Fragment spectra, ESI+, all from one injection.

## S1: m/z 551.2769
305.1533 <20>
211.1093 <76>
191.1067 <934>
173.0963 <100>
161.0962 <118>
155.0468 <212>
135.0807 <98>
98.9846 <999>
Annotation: Composition C29H44O8P+; not identified further. RT 8.1 min.
Fragment ions: 211.1093 C8H20O4P+; 191.1067 C12H15O2+; 173.0963 C12H13O+; 161.0962 C11H13O+; 155.0468 C4H12O4P+; 135.0807 C9H11O+; 98.9846 H4O4P+

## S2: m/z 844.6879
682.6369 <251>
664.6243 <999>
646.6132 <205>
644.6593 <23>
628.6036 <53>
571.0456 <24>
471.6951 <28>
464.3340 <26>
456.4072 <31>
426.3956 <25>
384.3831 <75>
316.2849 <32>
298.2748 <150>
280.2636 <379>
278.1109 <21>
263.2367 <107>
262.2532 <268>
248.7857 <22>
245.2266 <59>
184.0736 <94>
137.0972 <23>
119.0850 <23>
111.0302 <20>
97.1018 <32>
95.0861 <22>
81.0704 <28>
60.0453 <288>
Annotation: Ion C48H94NO10+, likely [M+H]+ of C48H93NO10; structure open. Likely class: Sphingolipids. RT 7.7 min.
Fragment ions: 682.6369 C42H84NO5+; 664.6243 C42H82NO4+; 646.6132 C42H80NO3+; 384.3831 C24H50NO2+; 298.2748 C18H36NO2+; 280.2636 C18H34NO+; 263.2367 C18H31O+; 262.2532 C18H32N+; 245.2266 C18H29+; 60.0453 C2H6NO+

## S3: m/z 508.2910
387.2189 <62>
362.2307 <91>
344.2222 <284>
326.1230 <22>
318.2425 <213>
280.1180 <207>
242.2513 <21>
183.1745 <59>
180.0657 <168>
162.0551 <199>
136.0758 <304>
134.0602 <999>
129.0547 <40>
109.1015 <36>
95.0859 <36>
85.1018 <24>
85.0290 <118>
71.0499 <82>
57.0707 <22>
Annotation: Ion C27H42NO8+, likely [M+H]+ of C27H41NO8; structure open. RT 7.7 min.
Chance of each structure for C27H41NO8 [M+H]+: CCCCCCCCCCCC(=O)NC(=Cc1ccc(OC2OC(C)C(O)C(O)C2O)cc1)C(=O)O (in silico), p=0.19; other, p=0.81
Fragment ions: 387.2189 C23H31O5+; 344.2222 C21H30NO3+; 318.2425 C20H32NO2+; 280.1180 C14H18NO5+; 183.1745 C12H23O+; 180.0657 C9H10NO3+; 162.0551 C9H8NO2+; 136.0758 C8H10NO+; 134.0602 C8H8NO+; 129.0547 C6H9O3+; 85.0290 C4H5O2+; 71.0499 C4H7O+

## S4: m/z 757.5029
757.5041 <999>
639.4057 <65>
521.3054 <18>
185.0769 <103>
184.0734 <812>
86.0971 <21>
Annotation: No confident match or formula. RT 8.0 min.

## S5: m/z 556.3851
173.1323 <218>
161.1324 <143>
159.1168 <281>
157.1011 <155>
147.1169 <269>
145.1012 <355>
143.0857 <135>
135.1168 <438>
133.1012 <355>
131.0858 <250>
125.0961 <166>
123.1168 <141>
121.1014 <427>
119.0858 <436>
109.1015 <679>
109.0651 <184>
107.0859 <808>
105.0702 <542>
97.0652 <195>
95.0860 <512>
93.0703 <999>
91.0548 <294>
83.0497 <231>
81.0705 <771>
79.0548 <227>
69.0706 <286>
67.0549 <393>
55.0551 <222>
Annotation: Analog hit: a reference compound | C=C1C(OC2OC(CO)C(O)C(O)C2O)CC2C(C)(C)C(O)CCC2(C)C1CCC(C)=CCO | [M+NH4]+ | delta +54.0470 | +C4H6. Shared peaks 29, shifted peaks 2. So [M+NH4]+ of C30H50O8. The scaffold is a hypothesis. RT 7.9 min.
Fragment ions: 173.1323 C13H17+; 161.1324 C12H17+; 159.1168 C12H15+; 157.1011 C12H13+; 147.1169 C11H15+; 145.1012 C11H13+; 143.0857 C11H11+; 135.1168 C10H15+; 133.1012 C10H13+; 131.0858 C10H11+; 123.1168 C9H15+; 121.1014 C9H13+; 119.0858 C9H11+; 109.1015 C8H13+; 109.0651 C7H9O+; 107.0859 C8H11+; 105.0702 C8H9+; 95.0860 C7H11+; 93.0703 C7H9+; 91.0548 C7H7+; 81.0705 C6H9+; 79.0548 C6H7+; 69.0706 C5H9+; 67.0549 C5H7+; 55.0551 C4H7+

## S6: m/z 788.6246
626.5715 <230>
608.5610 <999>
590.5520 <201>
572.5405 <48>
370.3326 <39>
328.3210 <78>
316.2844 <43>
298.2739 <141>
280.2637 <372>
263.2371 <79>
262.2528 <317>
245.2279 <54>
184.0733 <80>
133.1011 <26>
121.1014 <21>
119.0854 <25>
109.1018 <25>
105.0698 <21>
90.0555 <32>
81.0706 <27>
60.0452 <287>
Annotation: Ion C44H86NO10+, likely [M+H]+ of C44H85NO10; structure open. Likely class: Fatty Acyls. RT 7.9 min.
Fragment ions: 626.5715 C38H76NO5+; 608.5610 C38H74NO4+; 590.5520 C38H72NO3+; 328.3210 C20H42NO2+; 316.2844 C18H38NO3+; 298.2739 C18H36NO2+; 280.2637 C18H34NO+; 263.2371 C18H31O+; 262.2528 C18H32N+; 245.2279 C18H29+; 60.0452 C2H6NO+

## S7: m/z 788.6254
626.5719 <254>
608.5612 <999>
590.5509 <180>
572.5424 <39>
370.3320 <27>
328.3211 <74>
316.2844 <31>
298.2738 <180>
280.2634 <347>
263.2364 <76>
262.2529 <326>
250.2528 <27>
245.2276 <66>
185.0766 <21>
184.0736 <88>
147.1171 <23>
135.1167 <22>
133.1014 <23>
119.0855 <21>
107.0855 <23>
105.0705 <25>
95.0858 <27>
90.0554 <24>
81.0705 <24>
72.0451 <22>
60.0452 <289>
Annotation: Ion C44H86NO10+, likely [M+H]+ of C44H85NO10; structure open. Likely class: Fatty Acyls. RT 7.8 min.
Fragment ions: 626.5719 C38H76NO5+; 608.5612 C38H74NO4+; 590.5509 C38H72NO3+; 328.3211 C20H42NO2+; 298.2738 C18H36NO2+; 280.2634 C18H34NO+; 263.2364 C18H31O+; 262.2529 C18H32N+; 245.2276 C18H29+; 60.0452 C2H6NO+

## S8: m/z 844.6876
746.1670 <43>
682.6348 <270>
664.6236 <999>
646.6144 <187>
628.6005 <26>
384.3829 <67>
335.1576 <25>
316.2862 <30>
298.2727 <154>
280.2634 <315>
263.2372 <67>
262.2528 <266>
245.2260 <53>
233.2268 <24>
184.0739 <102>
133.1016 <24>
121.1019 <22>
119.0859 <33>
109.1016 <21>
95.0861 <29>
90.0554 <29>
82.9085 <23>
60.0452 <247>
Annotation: Ion C48H94NO10+, likely [M+H]+ of C48H93NO10; structure open. Likely class: Sphingolipids. RT 7.7 min.
Fragment ions: 682.6348 C42H84NO5+; 664.6236 C42H82NO4+; 646.6144 C42H80NO3+; 384.3829 C24H50NO2+; 280.2634 C18H34NO+; 263.2372 C18H31O+; 262.2528 C18H32N+; 245.2260 C18H29+; 184.0739 C9H12O4+•; 60.0452 C2H6NO+

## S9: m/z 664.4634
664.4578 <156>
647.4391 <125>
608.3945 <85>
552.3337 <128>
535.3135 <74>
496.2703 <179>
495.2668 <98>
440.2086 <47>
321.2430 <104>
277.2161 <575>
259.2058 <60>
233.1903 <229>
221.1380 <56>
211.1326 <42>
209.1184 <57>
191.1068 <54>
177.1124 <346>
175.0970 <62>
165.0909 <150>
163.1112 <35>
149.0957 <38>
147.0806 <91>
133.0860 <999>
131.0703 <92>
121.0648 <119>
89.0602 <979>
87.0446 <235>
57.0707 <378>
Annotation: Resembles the [M+NH4]+ spectrum of Nonoxynol-9 (CCCCCCCCCc1ccc(OCCOCCOCCOCCOCCOCCOCCOCCOCCO)cc1, m/z 634.4525); the precursor differs by +CH2O. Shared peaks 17, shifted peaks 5. So [M+NH4]+ of C34H62O11. The formula is firmer than the structure. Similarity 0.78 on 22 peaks. RT 8.2 min.
Fragment ions: 664.4578 C34H66NO11+ precursor; 647.4391 C34H63O11+ (NH3 lost); 321.2430 C20H33O3+; 277.2161 C18H29O2+; 221.1380 C10H21O5+; 211.1326 C12H19O3+; 209.1184 C12H17O3+; 191.1068 C12H15O2+; 177.1124 C8H17O4+; 175.0970 C8H15O4+; 165.0909 C10H13O2+; 163.1112 C11H15O+; 149.0957 C10H13O+; 147.0806 C10H11O+; 133.0860 C6H13O3+; 131.0703 C6H11O3+; 121.0648 C8H9O+; 89.0602 C4H9O2+; 87.0446 C4H7O2+; 57.0707 C4H9+

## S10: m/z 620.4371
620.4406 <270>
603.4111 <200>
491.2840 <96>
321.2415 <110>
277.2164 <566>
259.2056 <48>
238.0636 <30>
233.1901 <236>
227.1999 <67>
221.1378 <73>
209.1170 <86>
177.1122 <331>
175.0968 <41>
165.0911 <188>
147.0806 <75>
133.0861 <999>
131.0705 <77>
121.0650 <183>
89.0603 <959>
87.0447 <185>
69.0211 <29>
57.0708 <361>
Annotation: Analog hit: Nonoxynol-9 | CCCCCCCCCc1ccc(OCCOCCOCCOCCOCCOCCOCCOCCOCCO)cc1 | [M+NH4]+ | delta -14.0157 | -CH2. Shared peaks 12, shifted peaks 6. So [M+NH4]+ of C32H58O10. Most simply one CH2 fewer (demethylated form or lower homolog), position undetermined. The link is tentative. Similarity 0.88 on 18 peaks. RT 8.2 min.
Fragment ions: 620.4406 C32H62NO10+ precursor; 603.4111 C32H59O10+ (NH3 lost); 491.2840 C24H43O10+; 321.2415 C20H33O3+; 277.2164 C18H29O2+; 259.2056 C18H27O+; 233.1901 C16H25O+; 221.1378 C10H21O5+; 209.1170 C12H17O3+; 177.1122 C8H17O4+; 175.0968 C8H15O4+; 165.0911 C10H13O2+; 147.0806 C10H11O+; 133.0861 C6H13O3+; 131.0705 C6H11O3+; 121.0650 C8H9O+; 89.0603 C4H9O2+; 87.0447 C4H7O2+; 57.0708 C4H9+

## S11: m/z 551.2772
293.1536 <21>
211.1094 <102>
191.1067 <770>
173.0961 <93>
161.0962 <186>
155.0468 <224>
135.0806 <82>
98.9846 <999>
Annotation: Composition C29H44O8P+; not identified further. RT 8.1 min.
Fragment ions: 211.1094 C8H20O4P+; 191.1067 C12H15O2+; 173.0961 C12H13O+; 161.0962 C11H13O+; 155.0468 C4H12O4P+; 135.0806 C9H11O+; 98.9846 H4O4P+

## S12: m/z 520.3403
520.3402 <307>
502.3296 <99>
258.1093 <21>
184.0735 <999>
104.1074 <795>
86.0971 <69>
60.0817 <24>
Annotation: LPC 18:2, C26H50NO7P, [M+H]+; lysophosphatidylcholine by its class-specific fragments. RT 7.9 min.
Fragment ions: 520.3402 C26H51NO7P+ precursor; 502.3296 C26H49NO6P+ (H2O lost); 184.0735 C5H15NO4P+; 104.1074 C5H14NO+; 86.0971 C5H12N+

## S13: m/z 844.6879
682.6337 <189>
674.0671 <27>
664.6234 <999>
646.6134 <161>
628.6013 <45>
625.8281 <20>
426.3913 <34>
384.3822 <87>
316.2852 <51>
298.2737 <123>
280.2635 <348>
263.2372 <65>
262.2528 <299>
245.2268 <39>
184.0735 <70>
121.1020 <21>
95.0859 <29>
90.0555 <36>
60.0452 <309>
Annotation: Ion C48H94NO10+, likely [M+H]+ of C48H93NO10; structure open. Likely class: Sphingolipids. RT 7.8 min.
Fragment ions: 682.6337 C42H84NO5+; 664.6234 C42H82NO4+; 646.6134 C42H80NO3+; 316.2852 C18H38NO3+; 298.2737 C18H36NO2+; 280.2635 C18H34NO+; 263.2372 C18H31O+; 262.2528 C18H32N+; 60.0452 C2H6NO+

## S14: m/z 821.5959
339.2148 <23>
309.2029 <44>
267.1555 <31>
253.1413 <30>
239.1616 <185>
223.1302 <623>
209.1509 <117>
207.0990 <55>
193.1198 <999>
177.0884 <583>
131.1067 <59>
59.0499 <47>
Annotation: No confident match or formula. RT 8.0 min.

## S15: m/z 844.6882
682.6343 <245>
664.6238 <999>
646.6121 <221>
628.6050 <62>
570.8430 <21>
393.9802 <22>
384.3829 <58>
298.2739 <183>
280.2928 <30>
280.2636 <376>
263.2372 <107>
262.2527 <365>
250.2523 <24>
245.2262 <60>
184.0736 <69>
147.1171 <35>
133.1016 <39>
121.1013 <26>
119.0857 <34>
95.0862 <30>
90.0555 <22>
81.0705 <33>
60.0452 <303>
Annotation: Ion C48H94NO10+, likely [M+H]+ of C48H93NO10; structure open. Likely class: Sphingolipids. RT 7.8 min.
Fragment ions: 682.6343 C42H84NO5+; 664.6238 C42H82NO4+; 646.6121 C42H80NO3+; 384.3829 C24H50NO2+; 298.2739 C18H36NO2+; 280.2636 C18H34NO+; 263.2372 C18H31O+; 262.2527 C18H32N+; 245.2262 C18H29+; 60.0452 C2H6NO+

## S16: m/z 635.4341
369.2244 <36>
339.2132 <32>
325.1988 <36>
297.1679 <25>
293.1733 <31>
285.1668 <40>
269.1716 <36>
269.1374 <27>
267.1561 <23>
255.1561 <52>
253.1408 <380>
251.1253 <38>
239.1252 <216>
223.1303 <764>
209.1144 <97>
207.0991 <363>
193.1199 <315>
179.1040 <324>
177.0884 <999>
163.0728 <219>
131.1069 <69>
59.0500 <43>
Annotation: No confident match or formula. RT 7.8 min.

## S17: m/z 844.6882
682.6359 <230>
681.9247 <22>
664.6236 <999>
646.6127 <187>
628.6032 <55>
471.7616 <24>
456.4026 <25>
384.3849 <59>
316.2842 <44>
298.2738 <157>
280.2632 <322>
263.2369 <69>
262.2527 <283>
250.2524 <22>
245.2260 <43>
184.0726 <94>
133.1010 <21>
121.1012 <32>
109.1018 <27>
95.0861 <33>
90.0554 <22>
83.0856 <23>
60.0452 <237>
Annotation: Ion C48H94NO10+, likely [M+H]+ of C48H93NO10; structure open. Likely class: Sphingolipids. RT 7.7 min.
Fragment ions: 682.6359 C42H84NO5+; 664.6236 C42H82NO4+; 646.6127 C42H80NO3+; 384.3849 C24H50NO2+; 316.2842 C18H38NO3+; 298.2738 C18H36NO2+; 280.2632 C18H34NO+; 263.2369 C18H31O+; 262.2527 C18H32N+; 245.2260 C18H29+; 60.0452 C2H6NO+

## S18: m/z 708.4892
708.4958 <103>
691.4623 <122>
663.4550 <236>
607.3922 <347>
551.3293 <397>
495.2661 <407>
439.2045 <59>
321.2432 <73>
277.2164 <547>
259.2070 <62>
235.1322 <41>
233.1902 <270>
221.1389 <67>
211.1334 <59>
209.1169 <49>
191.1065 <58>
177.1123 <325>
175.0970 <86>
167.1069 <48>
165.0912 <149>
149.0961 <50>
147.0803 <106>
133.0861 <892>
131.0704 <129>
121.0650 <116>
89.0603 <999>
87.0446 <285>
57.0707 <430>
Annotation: Composition C36H70NO12+; not identified further. RT 8.1 min.
Fragment ions: 708.4958 C36H70NO12+ precursor; 691.4623 C36H67O12+ (NH3 lost); 321.2432 C20H33O3+; 277.2164 C18H29O2+; 259.2070 C18H27O+; 233.1902 C16H25O+; 221.1389 C10H21O5+; 211.1334 C12H19O3+; 209.1169 C12H17O3+; 191.1065 C12H15O2+; 177.1123 C8H17O4+; 175.0970 C8H15O4+; 167.1069 C10H15O2+; 165.0912 C10H13O2+; 149.0961 C10H13O+; 147.0803 C10H11O+; 133.0861 C6H13O3+; 131.0704 C6H11O3+; 121.0650 C8H9O+; 89.0603 C4H9O2+; 87.0446 C4H7O2+; 57.0707 C4H9+

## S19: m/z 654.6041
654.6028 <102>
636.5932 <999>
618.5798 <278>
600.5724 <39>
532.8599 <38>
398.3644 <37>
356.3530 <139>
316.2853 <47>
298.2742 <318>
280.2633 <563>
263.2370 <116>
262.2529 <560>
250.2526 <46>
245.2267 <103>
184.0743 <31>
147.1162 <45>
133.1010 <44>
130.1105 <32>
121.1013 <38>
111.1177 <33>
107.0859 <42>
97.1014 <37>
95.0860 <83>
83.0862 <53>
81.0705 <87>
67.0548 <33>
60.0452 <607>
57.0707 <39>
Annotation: Ion C40H80NO5+, likely [M+H]+ of C40H79NO5; structure open. Likely class: Sphingolipids. RT 7.8 min.
Fragment ions: 654.6028 C40H80NO5+ precursor; 636.5932 C40H78NO4+ (H2O lost); 356.3530 C22H46NO2+; 316.2853 C18H38NO3+; 298.2742 C18H36NO2+; 280.2633 C18H34NO+; 263.2370 C18H31O+; 262.2529 C18H32N+; 250.2526 C17H32N+; 245.2267 C18H29+; 147.1162 C11H15+; 133.1010 C10H13+; 107.0859 C8H11+; 95.0860 C7H11+; 83.0862 C6H11+; 81.0705 C6H9+; 60.0452 C2H6NO+

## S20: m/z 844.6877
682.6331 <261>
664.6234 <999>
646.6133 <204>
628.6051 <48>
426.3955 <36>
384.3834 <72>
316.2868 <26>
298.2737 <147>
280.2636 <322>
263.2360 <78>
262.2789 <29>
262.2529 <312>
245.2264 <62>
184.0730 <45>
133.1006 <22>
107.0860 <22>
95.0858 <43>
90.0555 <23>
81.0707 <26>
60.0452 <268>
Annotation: Ion C48H94NO10+, likely [M+H]+ of C48H93NO10; structure open. Likely class: Sphingolipids. RT 7.9 min.
Fragment ions: 682.6331 C42H84NO5+; 664.6234 C42H82NO4+; 646.6133 C42H80NO3+; 384.3834 C24H50NO2+; 298.2737 C18H36NO2+; 280.2636 C18H34NO+; 262.2529 C18H32N+; 245.2264 C18H29+; 95.0858 C7H11+; 60.0452 C2H6NO+

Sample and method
Source: Pycnanthemum virginianum
Mass spectrometer: Orbitrap Fusion
Run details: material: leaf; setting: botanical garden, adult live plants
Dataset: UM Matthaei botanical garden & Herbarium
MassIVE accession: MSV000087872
